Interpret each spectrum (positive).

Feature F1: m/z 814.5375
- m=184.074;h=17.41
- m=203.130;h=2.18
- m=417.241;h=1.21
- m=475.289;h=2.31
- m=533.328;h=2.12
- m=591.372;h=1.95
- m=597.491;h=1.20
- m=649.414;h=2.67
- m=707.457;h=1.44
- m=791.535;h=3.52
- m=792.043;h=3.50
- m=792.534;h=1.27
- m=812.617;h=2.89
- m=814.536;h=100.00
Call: The ion is best explained as C47H77NO8P+. Retention time: 638 s.
Assigned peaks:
  814.536 = C47H77NO8P+ (precursor)
  533.328 = C34H45O5+
  184.074 = C5H15NO4P+

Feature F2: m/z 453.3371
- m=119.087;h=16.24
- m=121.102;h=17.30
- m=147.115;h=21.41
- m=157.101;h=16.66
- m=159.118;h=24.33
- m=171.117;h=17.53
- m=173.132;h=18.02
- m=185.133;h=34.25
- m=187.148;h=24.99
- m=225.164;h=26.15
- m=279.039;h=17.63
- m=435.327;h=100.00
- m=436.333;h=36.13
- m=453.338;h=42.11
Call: Ion formula C30H45O3+; adduct and structure open. (p = 1.00). Retention time: 307 s.
Assigned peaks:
  453.338 = C30H45O3+ (precursor)
  435.327 = C30H43O2+
  225.164 = C17H21+
  187.148 = C14H19+
  185.133 = C14H17+
  173.132 = C13H17+
  171.117 = C13H15+
  157.101 = C12H13+
  121.102 = C9H13+

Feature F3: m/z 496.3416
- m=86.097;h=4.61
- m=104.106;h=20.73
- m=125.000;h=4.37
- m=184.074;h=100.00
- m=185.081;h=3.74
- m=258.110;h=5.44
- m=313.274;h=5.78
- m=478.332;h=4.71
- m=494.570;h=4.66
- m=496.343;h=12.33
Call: [M+H]+ of LPC 16:0, C24H50NO7P (rule-based lipid annotation). Retention time: 423 s.
Assigned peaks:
  496.343 = C24H51NO7P+ (precursor)
  313.274 = C19H37O3+
  258.110 = C8H21NO6P+
  184.074 = C5H15NO4P+
  125.000 = C2H6O4P+
  86.097 = C5H12N+

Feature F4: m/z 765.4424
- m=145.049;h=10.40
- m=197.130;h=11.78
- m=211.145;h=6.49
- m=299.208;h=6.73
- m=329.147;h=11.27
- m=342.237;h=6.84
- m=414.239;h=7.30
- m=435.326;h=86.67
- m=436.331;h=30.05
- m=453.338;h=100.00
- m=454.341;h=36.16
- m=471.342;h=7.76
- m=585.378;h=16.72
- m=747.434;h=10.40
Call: Ion formula C41H65O13+; adduct and structure open. (p = 0.99). Retention time: 274 s.
Assigned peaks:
  747.434 = C41H63O12+
  585.378 = C35H53O7+
  453.338 = C30H45O3+
  435.326 = C30H43O2+
  145.049 = C6H9O4+

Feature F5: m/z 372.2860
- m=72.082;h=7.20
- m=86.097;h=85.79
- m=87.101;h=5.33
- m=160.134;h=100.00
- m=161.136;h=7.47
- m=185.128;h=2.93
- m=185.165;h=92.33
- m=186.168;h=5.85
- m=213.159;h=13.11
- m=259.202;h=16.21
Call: Ion C19H38N3O4+, likely [M+H]+ of C19H37N3O4; structure open. Likely class: Polypeptides. (p = 0.97). Retention time: 280 s.
Assigned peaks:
  259.202 = C13H27N2O3+
  185.165 = C10H21N2O+
  160.134 = C8H18NO2+
  86.097 = C5H12N+
  72.082 = C4H10N+

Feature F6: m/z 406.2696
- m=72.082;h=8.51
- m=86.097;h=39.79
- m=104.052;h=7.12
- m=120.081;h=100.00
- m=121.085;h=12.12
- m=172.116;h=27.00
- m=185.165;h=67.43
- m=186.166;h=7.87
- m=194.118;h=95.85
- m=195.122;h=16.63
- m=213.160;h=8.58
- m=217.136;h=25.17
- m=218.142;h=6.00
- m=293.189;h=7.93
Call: Ion C22H36N3O4+, likely [M+H]+ of C22H35N3O4; structure open. (p = 0.99). Retention time: 290 s.
Assigned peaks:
  293.189 = C21H25O+
  213.160 = C11H21N2O2+
  194.118 = C11H16NO2+
  185.165 = C10H21N2O+
  120.081 = C8H10N+
  86.097 = C5H12N+
Chance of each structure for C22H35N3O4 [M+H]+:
  CCOC(=O)C(Cc1ccccc1)NC(=O)C(NC(=O)C(N)CC(C)C)C(C)C (in silico): 16%
  CCOC(=O)C(Cc1ccccc1)NC(=O)C(NC(=O)C(N)C(C)CC)C(C)C (in silico): 5%
  not listed: 79%

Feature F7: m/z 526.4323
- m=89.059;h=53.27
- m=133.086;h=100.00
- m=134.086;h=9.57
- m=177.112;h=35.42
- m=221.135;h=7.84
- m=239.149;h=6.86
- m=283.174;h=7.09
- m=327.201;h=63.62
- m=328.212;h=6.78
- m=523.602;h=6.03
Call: Ion C27H60NO8+, likely [M+NH4]+ of C27H56O8; structure open. Likely class: Organooxygen compounds. (p = 0.98). Retention time: 489 s.
Assigned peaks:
  327.201 = C14H31O8+
  283.174 = C12H27O7+
  239.149 = C10H23O6+
Chance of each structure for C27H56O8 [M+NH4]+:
  CCCCCCCCCCCCCOCCOCCOCCOCCOCCOCCOCCO: 19%
  CCCCCCCCCCCC(C)OCCOCCOCCOCCOCCOCCOCCO (in silico): 10%
  not listed: 71%

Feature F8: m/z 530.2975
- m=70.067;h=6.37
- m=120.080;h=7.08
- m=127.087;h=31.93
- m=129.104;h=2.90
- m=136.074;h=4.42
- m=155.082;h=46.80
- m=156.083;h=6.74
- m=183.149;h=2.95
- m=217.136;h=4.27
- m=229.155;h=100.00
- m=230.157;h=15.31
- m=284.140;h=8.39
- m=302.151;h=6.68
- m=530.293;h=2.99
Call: Ion C27H40N5O6+, likely [M+H]+ of C27H39N5O6; structure open. Likely class: Polypeptides. (p = 0.98). Retention time: 253 s.
Assigned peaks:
  530.293 = C27H40N5O6+ (precursor)
  284.140 = C16H18N3O2+
  229.155 = C11H21N2O3+
  155.082 = C7H11N2O2+
  127.087 = C6H11N2O+
  120.080 = C8H10N+
Chance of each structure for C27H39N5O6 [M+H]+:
  CCC(C)C(NC(=O)C1CCCN1C(=O)C(Cc1ccccc1)NC(=O)C1CCCN1C(=O)CN)C(=O)O: 49%
  CC(C)CC(NC(=O)C1CCCN1C(=O)C(Cc1ccccc1)NC(=O)C1CCCN1C(=O)CN)C(=O)O: 21%
  not listed: 30%

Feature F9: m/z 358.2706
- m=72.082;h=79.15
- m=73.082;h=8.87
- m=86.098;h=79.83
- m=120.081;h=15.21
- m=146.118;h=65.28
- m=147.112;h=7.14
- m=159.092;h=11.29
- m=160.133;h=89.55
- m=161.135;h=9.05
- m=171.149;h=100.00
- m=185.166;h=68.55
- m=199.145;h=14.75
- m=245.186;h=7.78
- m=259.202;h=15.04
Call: Ion C18H36N3O4+, likely [M+H]+ of C18H35N3O4; structure open. Likely class: Polypeptides. (p = 0.99). Retention time: 266 s.
Assigned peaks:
  259.202 = C13H27N2O3+
  245.186 = C12H25N2O3+
  199.145 = C10H19N2O2+
  171.149 = C9H19N2O+
  160.133 = C8H18NO2+
  159.092 = C10H11N2+
  146.118 = C7H16NO2+
  120.081 = C8H10N+
Chance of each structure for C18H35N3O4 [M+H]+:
  CCOC(=O)C(CC(C)C)NC(=O)C(NC(=O)C(N)C(C)C)C(C)C (in silico): 7%
  CCOC(=O)C(NC(=O)C(NC(=O)C(N)C(C)C)C(C)C)C(C)CC (in silico): 3%
  not listed: 90%

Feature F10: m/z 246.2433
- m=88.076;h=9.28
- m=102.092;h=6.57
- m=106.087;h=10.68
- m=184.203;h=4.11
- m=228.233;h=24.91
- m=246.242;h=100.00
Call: Ion formula C14H32NO2+; adduct and structure open. (p = 1.00). Retention time: 304 s.
Assigned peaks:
  246.242 = C14H32NO2+ (precursor)
  228.233 = C14H30NO+

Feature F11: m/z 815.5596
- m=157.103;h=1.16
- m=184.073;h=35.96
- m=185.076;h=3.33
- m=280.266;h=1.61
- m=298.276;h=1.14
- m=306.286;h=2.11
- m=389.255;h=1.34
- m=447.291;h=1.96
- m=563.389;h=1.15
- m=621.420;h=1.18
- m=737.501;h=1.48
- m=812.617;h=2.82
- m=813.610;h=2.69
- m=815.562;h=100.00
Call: Unknown. Retention time: 622 s.

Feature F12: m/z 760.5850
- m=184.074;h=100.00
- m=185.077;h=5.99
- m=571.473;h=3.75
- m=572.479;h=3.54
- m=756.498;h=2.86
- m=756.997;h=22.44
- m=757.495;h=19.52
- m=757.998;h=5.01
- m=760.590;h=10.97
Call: Lipid: PC 34:1 (C42H82NO8P, [M+H]+). Retention time: 621 s.
Assigned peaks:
  760.590 = C42H83NO8P+ (precursor)
  184.074 = C5H15NO4P+

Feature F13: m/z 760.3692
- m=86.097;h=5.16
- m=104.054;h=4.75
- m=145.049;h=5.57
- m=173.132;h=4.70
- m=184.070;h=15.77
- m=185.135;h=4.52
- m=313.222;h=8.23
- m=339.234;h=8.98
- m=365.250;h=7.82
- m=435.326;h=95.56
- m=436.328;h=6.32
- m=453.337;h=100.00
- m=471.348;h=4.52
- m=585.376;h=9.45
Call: No annotation. Retention time: 306 s.

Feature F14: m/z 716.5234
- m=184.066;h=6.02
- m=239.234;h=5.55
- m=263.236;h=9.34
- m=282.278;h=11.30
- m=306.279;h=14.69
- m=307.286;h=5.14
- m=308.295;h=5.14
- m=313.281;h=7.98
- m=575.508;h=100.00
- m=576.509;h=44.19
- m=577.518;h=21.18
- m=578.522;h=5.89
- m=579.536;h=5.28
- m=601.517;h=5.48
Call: Fragments are those of a phosphatidylethanolamine. Mass fits PE 34:2, C39H74NO8P, as [M+H]+. Sum composition; the individual chains are not resolved. Retention time: 575 s.
Assigned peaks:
  579.536 = C37H71O4+
  577.518 = C37H69O4+
  308.295 = C20H38NO+
  306.279 = C20H36NO+

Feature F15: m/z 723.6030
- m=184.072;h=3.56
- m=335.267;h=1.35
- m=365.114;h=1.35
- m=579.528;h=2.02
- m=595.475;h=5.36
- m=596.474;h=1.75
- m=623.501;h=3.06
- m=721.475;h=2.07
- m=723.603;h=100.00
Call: Unknown. Retention time: 577 s.

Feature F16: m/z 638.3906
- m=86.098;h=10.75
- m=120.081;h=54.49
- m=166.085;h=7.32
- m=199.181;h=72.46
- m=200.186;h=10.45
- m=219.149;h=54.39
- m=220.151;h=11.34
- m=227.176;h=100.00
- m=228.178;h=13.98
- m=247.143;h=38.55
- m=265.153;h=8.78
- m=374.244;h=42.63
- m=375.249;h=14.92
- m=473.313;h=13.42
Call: Ion C35H52N5O6+, likely [M+H]+ of C35H51N5O6; structure open. (p = 1.00). Retention time: 302 s.
Assigned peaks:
  473.313 = C26H41N4O4+
  374.244 = C21H32N3O3+
  247.143 = C12H17N5O+•
  227.176 = C12H23N2O2+
  219.149 = C13H19N2O+
  199.181 = C11H23N2O+
  120.081 = C8H10N+

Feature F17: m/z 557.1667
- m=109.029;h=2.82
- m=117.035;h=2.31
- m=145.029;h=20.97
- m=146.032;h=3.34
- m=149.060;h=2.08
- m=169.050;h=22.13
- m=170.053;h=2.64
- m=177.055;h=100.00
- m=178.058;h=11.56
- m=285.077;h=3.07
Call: Ion formula C28H29O12+; adduct and structure open. Likely class: Cinnamic acids and derivatives. (p = 0.91). Retention time: 334 s.
Assigned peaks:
  177.055 = C10H9O3+
  169.050 = C8H9O4+
  145.029 = C9H5O2+

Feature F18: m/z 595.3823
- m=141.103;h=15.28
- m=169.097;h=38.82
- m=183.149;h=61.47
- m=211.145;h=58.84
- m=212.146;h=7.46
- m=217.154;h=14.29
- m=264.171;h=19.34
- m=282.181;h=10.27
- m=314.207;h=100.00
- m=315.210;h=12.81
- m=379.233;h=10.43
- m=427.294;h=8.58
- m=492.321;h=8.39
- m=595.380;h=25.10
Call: Ion C29H51N6O7+, likely [M+H]+ of C29H50N6O7; structure open. Likely class: Polypeptides. (p = 0.98). Retention time: 260 s.
Assigned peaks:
  595.380 = C29H51N6O7+ (precursor)
  379.233 = C19H31N4O4+
  314.207 = C15H28N3O4+
  282.181 = C14H24N3O3+
  264.171 = C14H22N3O2+
  217.154 = C10H21N2O3+
  211.145 = C11H19N2O2+
  183.149 = C10H19N2O+
  169.097 = C8H13N2O2+
  141.103 = C7H13N2O+

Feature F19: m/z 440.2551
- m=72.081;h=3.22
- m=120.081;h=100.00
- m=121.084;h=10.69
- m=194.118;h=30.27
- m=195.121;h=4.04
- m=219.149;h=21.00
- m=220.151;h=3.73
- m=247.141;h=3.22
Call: Ion C25H34N3O4+, likely [M+H]+ of C25H33N3O4; structure open. (p = 0.98). Retention time: 299 s.
Assigned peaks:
  219.149 = C13H19N2O+
  194.118 = C11H16NO2+
  120.081 = C8H10N+
Chance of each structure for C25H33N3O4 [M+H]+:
  CCOC(=O)C(Cc1ccccc1)NC(=O)C(NC(=O)C(N)Cc1ccccc1)C(C)C (in silico): 20%
  not listed: 80%

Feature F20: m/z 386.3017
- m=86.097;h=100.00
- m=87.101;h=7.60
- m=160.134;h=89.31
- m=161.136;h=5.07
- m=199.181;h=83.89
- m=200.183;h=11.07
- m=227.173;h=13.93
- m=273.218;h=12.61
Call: Ion C20H40N3O4+, likely [M+H]+ of C20H39N3O4; structure open. Likely class: Polypeptides. (p = 0.98). Retention time: 296 s.
Assigned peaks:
  273.218 = C14H29N2O3+
  199.181 = C11H23N2O+
  160.134 = C8H18NO2+
  86.097 = C5H12N+

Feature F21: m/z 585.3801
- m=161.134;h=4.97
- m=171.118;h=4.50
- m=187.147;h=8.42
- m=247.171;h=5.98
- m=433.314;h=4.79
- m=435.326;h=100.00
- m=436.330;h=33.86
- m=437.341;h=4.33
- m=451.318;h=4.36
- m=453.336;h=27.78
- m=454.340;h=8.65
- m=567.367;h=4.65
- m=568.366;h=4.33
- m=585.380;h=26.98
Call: Ion formula C35H53O7+; adduct and structure open. (p = 0.95). Retention time: 324 s.
Assigned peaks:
  585.380 = C35H53O7+ (precursor)
  567.367 = C35H51O6+
  453.336 = C30H45O3+
  437.341 = C30H45O2+
  435.326 = C30H43O2+

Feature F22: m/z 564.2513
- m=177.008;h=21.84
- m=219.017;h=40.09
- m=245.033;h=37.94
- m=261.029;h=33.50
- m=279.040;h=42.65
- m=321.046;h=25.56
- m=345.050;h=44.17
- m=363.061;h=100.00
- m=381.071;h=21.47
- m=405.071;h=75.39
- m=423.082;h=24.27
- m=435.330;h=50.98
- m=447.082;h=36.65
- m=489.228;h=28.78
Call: No annotation. Retention time: 281 s.

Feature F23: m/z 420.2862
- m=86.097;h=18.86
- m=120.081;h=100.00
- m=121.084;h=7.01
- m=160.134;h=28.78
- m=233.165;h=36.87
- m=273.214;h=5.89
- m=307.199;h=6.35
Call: Ion C23H38N3O4+, likely [M+H]+ of C23H37N3O4; structure open. Likely class: Polypeptides. (p = 0.99). Retention time: 309 s.
Assigned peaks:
  233.165 = C14H21N2O+
  160.134 = C8H18NO2+
  120.081 = C8H10N+
  86.097 = C5H12N+

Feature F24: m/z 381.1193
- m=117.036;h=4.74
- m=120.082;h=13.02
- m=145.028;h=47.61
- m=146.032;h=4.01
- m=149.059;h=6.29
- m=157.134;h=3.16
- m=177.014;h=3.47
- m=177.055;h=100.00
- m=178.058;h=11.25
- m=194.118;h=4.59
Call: Unknown. Retention time: 275 s.

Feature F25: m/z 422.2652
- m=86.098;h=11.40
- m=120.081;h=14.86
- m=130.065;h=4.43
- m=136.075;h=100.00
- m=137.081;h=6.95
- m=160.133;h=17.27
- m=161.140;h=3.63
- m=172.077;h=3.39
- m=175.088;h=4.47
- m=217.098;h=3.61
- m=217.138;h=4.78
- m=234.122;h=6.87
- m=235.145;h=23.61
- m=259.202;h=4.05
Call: Ion C22H36N3O5+, likely [M+H]+ of C22H35N3O5; structure open. Likely class: Polypeptides. (p = 0.97). Retention time: 271 s.
Assigned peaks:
  259.202 = C13H27N2O3+
  160.133 = C8H18NO2+
  136.075 = C8H10NO+
  130.065 = C9H8N+
  120.081 = C8H10N+
Chance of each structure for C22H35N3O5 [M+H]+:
  CCOC(=O)C(CC(C)C)NC(=O)C(NC(=O)C(N)Cc1ccc(O)cc1)C(C)C (in silico): 12%
  not listed: 88%

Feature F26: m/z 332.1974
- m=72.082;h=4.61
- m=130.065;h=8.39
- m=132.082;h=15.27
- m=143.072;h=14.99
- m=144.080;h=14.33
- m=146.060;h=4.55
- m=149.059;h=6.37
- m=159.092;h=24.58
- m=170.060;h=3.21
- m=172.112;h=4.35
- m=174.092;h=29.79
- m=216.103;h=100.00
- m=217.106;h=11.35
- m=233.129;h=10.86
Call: Ion C18H26N3O3+, likely [M+H]+ of C18H25N3O3; structure open. Likely class: Carboxylic acids and derivatives. (p = 0.99). Retention time: 260 s.
Assigned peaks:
  233.129 = C13H17N2O2+
  216.103 = C13H14NO2+
  174.092 = C11H12NO+
  172.112 = C12H14N+
  159.092 = C10H11N2+
  149.059 = C9H9O2+
  146.060 = C9H8NO+
  144.080 = C10H10N+
  132.082 = C9H10N+
  130.065 = C9H8N+
Chance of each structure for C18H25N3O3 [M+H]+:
  CCOC(=O)C(Cc1c[nH]c2ccccc12)NC(=O)C(N)C(C)C (in silico): 22%
  not listed: 78%

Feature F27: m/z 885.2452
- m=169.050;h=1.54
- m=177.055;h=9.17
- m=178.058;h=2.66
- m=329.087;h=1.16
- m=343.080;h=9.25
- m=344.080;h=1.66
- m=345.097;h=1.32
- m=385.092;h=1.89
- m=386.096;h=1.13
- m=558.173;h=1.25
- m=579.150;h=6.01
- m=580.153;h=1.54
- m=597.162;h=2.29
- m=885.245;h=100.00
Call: [M+Na]+ of C40H46O21: COc1cc(C=CC(=O)OCC2OC(COC(C)=O)(OC3OC(COC(C)=O)C(OC(C)=O)C(O)C3OC(C)=O)C(OC(=O)C=Cc3ccc(O)c(OC)c3)C2O)ccc1O, or an isomer much like it. Likely class: Carboxylic acids and derivatives. (p = 0.94). Retention time: 332 s.
Assigned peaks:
  385.092 = C20H17O8+
  345.097 = C18H17O7+
  343.080 = C16H16NaO7+
  329.087 = C14H17O9+
  177.055 = C10H9O3+
  169.050 = C8H9O4+
Chance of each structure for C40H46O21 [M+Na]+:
  COc1cc(C=CC(=O)OCC2OC(COC(C)=O)(OC3OC(COC(C)=O)C(OC(C)=O)C(O)C3OC(C)=O)C(OC(=O)C=Cc3ccc(O)c(OC)c3)C2O)ccc1O: 17%
  COc1cc(C=CC(=O)OCC2OC(COC(C)=O)(OC3OC(COC(C)=O)C(O)C(OC(C)=O)C3OC(C)=O)C(OC(=O)C=Cc3ccc(O)c(OC)c3)C2O)ccc1O: 10%
  COc1cc(C=CC(=O)OCC2OC(COC(C)=O)(OC3OC(COC(C)=O)C(OC(C)=O)C(OC(C)=O)C3O)C(OC(=O)C=Cc3ccc(O)c(OC)c3)C2O)ccc1O: 6%
  COc1cc(C=CC(=O)OCC2OC(CO)(OC3OC(COC(C)=O)C(OC(C)=O)C(O)C3OC(C)=O)C(OC(=O)C=Cc3ccc(OC(C)=O)c(OC)c3)C2O)ccc1O (in silico): 4%
  not listed: 63%

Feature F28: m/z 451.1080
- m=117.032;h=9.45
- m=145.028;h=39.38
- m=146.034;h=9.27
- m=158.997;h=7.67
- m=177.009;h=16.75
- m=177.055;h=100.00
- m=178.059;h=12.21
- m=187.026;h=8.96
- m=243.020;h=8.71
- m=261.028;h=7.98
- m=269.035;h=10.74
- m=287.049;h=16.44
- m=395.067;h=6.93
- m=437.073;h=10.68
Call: Unassigned. Retention time: 332 s.

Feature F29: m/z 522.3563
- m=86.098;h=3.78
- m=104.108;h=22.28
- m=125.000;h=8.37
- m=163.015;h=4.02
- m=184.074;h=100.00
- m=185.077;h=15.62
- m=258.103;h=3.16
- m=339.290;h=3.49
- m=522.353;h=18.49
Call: LPC 18:1, C26H52NO7P, [M+H]+; lysophosphatidylcholine by its class-specific fragments. Retention time: 433 s.
Assigned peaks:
  522.353 = C26H53NO7P+ (precursor)
  184.074 = C5H15NO4P+
  163.015 = C5H8O4P+
  125.000 = C2H6O4P+
  104.108 = C5H14NO+

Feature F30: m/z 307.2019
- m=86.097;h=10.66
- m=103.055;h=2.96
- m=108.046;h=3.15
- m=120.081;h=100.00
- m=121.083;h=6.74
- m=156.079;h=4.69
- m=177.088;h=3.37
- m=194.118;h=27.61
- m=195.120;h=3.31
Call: Ion C17H27N2O3+, likely [M+H]+ of C17H26N2O3; structure open. Likely class: Carboxylic acids and derivatives. (p = 0.99). Retention time: 270 s.
Assigned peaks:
  194.118 = C11H16NO2+
  120.081 = C8H10N+
  86.097 = C5H12N+
Chance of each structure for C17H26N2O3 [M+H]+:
  CCOC(=O)C(Cc1ccccc1)NC(=O)C(N)CC(C)C: 7%
  CCOC(=O)C(Cc1ccccc1)NC(=O)C(N)C(C)CC (in silico): 6%
  not listed: 87%

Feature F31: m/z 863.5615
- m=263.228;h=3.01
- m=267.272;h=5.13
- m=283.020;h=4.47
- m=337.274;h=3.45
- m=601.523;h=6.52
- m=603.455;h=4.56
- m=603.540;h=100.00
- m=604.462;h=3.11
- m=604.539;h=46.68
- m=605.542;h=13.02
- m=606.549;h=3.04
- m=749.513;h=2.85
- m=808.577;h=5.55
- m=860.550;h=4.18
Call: Unassigned. Retention time: 522 s.

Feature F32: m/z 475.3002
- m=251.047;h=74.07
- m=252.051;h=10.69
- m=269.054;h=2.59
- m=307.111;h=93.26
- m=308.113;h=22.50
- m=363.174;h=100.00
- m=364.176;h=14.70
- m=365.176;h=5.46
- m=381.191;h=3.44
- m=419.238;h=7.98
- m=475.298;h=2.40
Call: No annotation. Retention time: 500 s.

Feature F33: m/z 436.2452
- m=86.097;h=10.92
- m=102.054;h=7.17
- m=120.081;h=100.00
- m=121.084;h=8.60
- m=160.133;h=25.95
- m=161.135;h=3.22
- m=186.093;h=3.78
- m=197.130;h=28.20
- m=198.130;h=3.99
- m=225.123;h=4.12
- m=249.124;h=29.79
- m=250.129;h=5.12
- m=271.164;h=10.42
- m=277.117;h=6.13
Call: Ion C22H34N3O6+, likely [M+H]+ of C22H33N3O6; structure open. (p = 0.99). Retention time: 279 s.
Assigned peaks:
  249.124 = C13H17N2O3+
  225.123 = C11H17N2O3+
  160.133 = C8H18NO2+
  120.081 = C8H10N+
  86.097 = C5H12N+
Chance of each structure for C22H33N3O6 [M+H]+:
  CCOC(=O)C(CC(C)C)NC(=O)C(CCC(=O)O)NC(=O)C(N)Cc1ccccc1 (in silico): 12%
  not listed: 88%

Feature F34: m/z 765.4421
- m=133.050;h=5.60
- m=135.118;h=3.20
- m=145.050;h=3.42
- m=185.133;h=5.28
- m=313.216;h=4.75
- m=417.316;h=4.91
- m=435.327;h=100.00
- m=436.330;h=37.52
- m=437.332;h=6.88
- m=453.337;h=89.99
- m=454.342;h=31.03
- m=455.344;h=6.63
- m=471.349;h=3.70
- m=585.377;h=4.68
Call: Ion formula C41H65O13+; adduct and structure open. (p = 0.99). Retention time: 308 s.
Assigned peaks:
  585.377 = C35H53O7+
  453.337 = C30H45O3+
  435.327 = C30H43O2+
  417.316 = C30H41O+
  313.216 = C21H29O2+
  185.133 = C14H17+
  133.050 = C5H9O4+

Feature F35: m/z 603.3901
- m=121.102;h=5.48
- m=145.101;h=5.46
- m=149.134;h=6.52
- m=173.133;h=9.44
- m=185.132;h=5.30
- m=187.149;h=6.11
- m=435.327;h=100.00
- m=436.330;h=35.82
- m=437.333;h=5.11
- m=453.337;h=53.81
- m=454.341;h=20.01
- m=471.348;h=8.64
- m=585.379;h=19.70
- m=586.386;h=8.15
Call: Ion formula C35H55O8+; adduct and structure open. (p = 0.95). Retention time: 324 s.
Assigned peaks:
  585.379 = C35H53O7+
  471.348 = C30H47O4+
  453.337 = C30H45O3+
  435.327 = C30H43O2+
  187.149 = C14H19+
  185.132 = C14H17+
  173.133 = C13H17+
  145.101 = C11H13+
  121.102 = C9H13+

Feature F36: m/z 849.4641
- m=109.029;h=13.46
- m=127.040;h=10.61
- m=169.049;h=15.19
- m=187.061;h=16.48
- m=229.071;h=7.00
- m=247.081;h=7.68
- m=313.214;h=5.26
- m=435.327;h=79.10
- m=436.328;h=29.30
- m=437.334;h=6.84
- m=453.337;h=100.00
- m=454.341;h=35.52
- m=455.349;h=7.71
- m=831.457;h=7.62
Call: Ion formula C45H69O15+; adduct and structure open. Likely class: Steroids and steroid derivatives. (p = 0.91). Retention time: 342 s.
Assigned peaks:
  453.337 = C30H45O3+
  435.327 = C30H43O2+
  247.081 = C10H15O7+
  229.071 = C10H13O6+
  169.049 = C8H9O4+
  127.040 = C6H7O3+
  109.029 = C6H5O2+

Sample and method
Source given for the study: food metagenome
Mass spectrometer: maXis
Method: C18 RP-UHPLC, maXis Impact QTOF, positive mode
Material: pineapple
Extract: ethanol
Treatment: raw
Study: Qiime2 Metabolomics Plugin - Tutorial - Categorical Data
